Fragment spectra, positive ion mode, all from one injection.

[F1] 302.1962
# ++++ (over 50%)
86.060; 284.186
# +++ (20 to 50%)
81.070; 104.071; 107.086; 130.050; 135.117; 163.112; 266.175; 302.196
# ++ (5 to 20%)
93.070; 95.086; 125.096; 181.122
Likely formula C15H27NO5 ([M+H]+, ion C15H28NO5+). Observed at 180 s.
Fragment ions: 81.070 C6H9+ | 86.060 C4H8NO+ | 93.070 C7H9+ | 95.086 C7H11+ | 104.071 C4H10NO2+ (loss of C11H18O3) | 107.086 C8H11+ (loss of C7H17NO5) | 125.096 C8H13O+ (loss of C7H15NO4) | 130.050 C5H8NO3+ (loss of C10H20O2) | 135.117 C10H15+ (loss of C5H13NO5) | 163.112 C11H15O+ (loss of C4H13NO4) | 181.122 C11H17O2+ (loss of C4H11NO3) | 266.175 C15H24NO3+ (loss of 2 H2O) | 284.186 C15H26NO4+ (loss of H2O) | 302.196 C15H28NO5+ precursor

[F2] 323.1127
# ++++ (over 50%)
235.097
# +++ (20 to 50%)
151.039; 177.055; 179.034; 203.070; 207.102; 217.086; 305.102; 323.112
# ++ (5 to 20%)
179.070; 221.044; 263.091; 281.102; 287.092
The ion is C16H19O7+. Observed at 181 s.
Fragment ions: 151.039 C8H7O3+ (loss of C8H12O4) | 177.055 C10H9O3+ (loss of C6H10O4) | 179.034 C9H7O4+ (loss of C7H12O3) | 179.070 C10H11O3+ (loss of C6H8O4) | 203.070 C12H11O3+ (loss of C4H8O4) | 207.102 C12H15O3+ (loss of C4H4O4) | 217.086 C13H13O3+ (loss of C3H6O4) | 221.044 C11H9O5+ (loss of C5H10O2) | 235.097 C13H15O4+ (loss of C3H4O3) | 263.091 C14H15O5+ (loss of C2H4O2) | 281.102 C14H17O6+ (loss of C2H2O) | 287.092 C16H15O5+ (loss of 2 H2O) | 305.102 C16H17O6+ (loss of H2O) | 323.112 C16H19O7+ precursor

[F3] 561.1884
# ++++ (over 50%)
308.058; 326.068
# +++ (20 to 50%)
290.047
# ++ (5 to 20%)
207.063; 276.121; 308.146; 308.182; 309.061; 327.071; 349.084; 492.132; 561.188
Unassigned. Observed at 190 s.

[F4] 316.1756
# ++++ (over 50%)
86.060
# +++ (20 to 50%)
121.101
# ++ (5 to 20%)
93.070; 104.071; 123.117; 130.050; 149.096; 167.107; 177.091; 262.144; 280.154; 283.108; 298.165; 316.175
Likely formula C15H25NO6 ([M+H]+, ion C15H26NO6+). Class: Carboxylic acids and derivatives. Observed at 186 s.
Fragment ions: 86.060 C4H8NO+ | 93.070 C7H9+ | 104.071 C4H10NO2+ | 121.101 C9H13+ (loss of C6H13NO6) | 123.117 C9H15+ (loss of C6H11NO6) | 130.050 C5H8NO3+ (loss of C10H18O3) | 149.096 C10H13O+ (loss of C5H13NO5) | 167.107 C10H15O2+ (loss of C5H11NO4) | 262.144 C15H20NO3+ (loss of 3 H2O) | 280.154 C15H22NO4+ (loss of 2 H2O) | 298.165 C15H24NO5+ (loss of H2O) | 316.175 C15H26NO6+ precursor

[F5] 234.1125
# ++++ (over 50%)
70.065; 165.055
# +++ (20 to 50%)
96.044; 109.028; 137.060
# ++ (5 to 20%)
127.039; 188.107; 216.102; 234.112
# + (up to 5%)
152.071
Likely formula C13H15NO3 ([M+H]+, ion C13H16NO3+). Observed at 184 s.
Fragment ions: 70.065 C4H8N+ (loss of C9H8O3) | 96.044 C5H6NO+ (loss of C8H10O2) | 109.028 C6H5O2+ (loss of C7H11NO) | 127.039 C6H7O3+ (loss of C7H9N) | 137.060 C8H9O2+ (loss of C5H7NO) | 152.071 C8H10NO2+ (loss of C5H6O) | 165.055 C9H9O3+ (loss of C4H7N) | 188.107 C12H14NO+ (loss of CH2O2) | 216.102 C13H14NO2+ (loss of H2O) | 234.112 C13H16NO3+ precursor

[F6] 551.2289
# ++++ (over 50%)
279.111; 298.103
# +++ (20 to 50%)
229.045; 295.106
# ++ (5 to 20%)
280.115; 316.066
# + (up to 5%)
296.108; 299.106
Not annotated. Observed at 190 s.

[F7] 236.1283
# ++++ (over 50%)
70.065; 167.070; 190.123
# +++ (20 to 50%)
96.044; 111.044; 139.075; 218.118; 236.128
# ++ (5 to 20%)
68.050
The ion is C13H18NO3+. Observed at 188 s.
Fragment ions: 68.050 C4H6N+ (loss of C9H12O3) | 70.065 C4H8N+ (loss of C9H10O3) | 96.044 C5H6NO+ (loss of C8H12O2) | 111.044 C6H7O2+ (loss of C7H11NO) | 139.075 C8H11O2+ (loss of C5H7NO) | 167.070 C9H11O3+ (loss of C4H7N) | 190.123 C12H16NO+ (loss of CH2O2) | 218.118 C13H16NO2+ (loss of H2O) | 236.128 C13H18NO3+ precursor

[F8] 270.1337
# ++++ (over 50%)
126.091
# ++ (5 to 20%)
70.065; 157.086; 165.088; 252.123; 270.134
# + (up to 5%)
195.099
Best ion formula, uncertain: C13H20NO5+. Observed at 182 s.
Fragment ions: 70.065 C4H8N+ | 126.091 C7H12NO+ (loss of C6H8O4) | 157.086 C8H13O3+ (loss of C5H7NO2) | 252.123 C13H18NO4+ (loss of H2O) | 270.134 C13H20NO5+ precursor

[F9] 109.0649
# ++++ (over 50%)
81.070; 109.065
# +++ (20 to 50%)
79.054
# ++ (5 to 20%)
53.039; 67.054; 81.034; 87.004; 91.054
The ion is C7H9O+. Observed at 186 s.
Fragment ions: 53.039 C4H5+ (loss of C3H4O) | 67.054 C5H7+ (loss of C2H2O) | 79.054 C6H7+ (loss of CH2O) | 81.034 C5H5O+ (loss of C2H4) | 81.070 C6H9+ (loss of CO) | 91.054 C7H7+ (loss of H2O) | 109.065 C7H9O+ precursor

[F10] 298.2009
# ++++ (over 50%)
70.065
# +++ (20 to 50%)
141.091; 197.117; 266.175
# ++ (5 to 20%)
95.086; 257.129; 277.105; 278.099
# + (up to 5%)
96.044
Likely formula C16H27NO4 ([M+H]+, ion C16H28NO4+). Observed at 183 s.
Fragment ions: 70.065 C4H8N+ | 95.086 C7H11+ | 96.044 C5H6NO+ | 141.091 C8H13O2+ (loss of C8H15NO2) | 197.117 C11H17O3+ (loss of C5H11NO) | 266.175 C15H24NO3+ (loss of CH4O)

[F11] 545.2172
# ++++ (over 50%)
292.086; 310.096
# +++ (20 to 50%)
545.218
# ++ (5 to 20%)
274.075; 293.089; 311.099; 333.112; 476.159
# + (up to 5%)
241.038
No annotation. Observed at 190 s.

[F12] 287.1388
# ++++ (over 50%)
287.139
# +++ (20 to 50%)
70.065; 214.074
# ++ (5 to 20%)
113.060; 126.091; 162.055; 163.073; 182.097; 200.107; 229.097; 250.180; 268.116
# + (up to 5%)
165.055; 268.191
Likely formula C16H18N2O3 ([M+H]+, ion C16H19N2O3+). Observed at 175 s.
Fragment ions: 70.065 C4H8N+ | 113.060 C6H9O2+ (loss of C10H10N2O) | 126.091 C7H12NO+ (loss of C9H7NO2) | 162.055 C9H8NO2+ (loss of C7H11NO) | 165.055 C9H9O3+ (loss of C7H10N2) | 182.097 C13H12N+ (loss of C3H7NO3) | 200.107 C13H14NO+ (loss of C3H5NO2) | 214.074 C12H10N2O2+• | 229.097 C13H13N2O2+ (loss of C3H6O) | 287.139 C16H19N2O3+ precursor

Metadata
Study organism: Alternaria
MS platform: Q Exactive
Time: 3 weeks
Method: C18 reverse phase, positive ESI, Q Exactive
Extract: ethyl acetate
Material: fungal culture extract
Project: Chemical and Genetic Fungal Diversity
Tags: LCMS, ALTERNARIA
Repository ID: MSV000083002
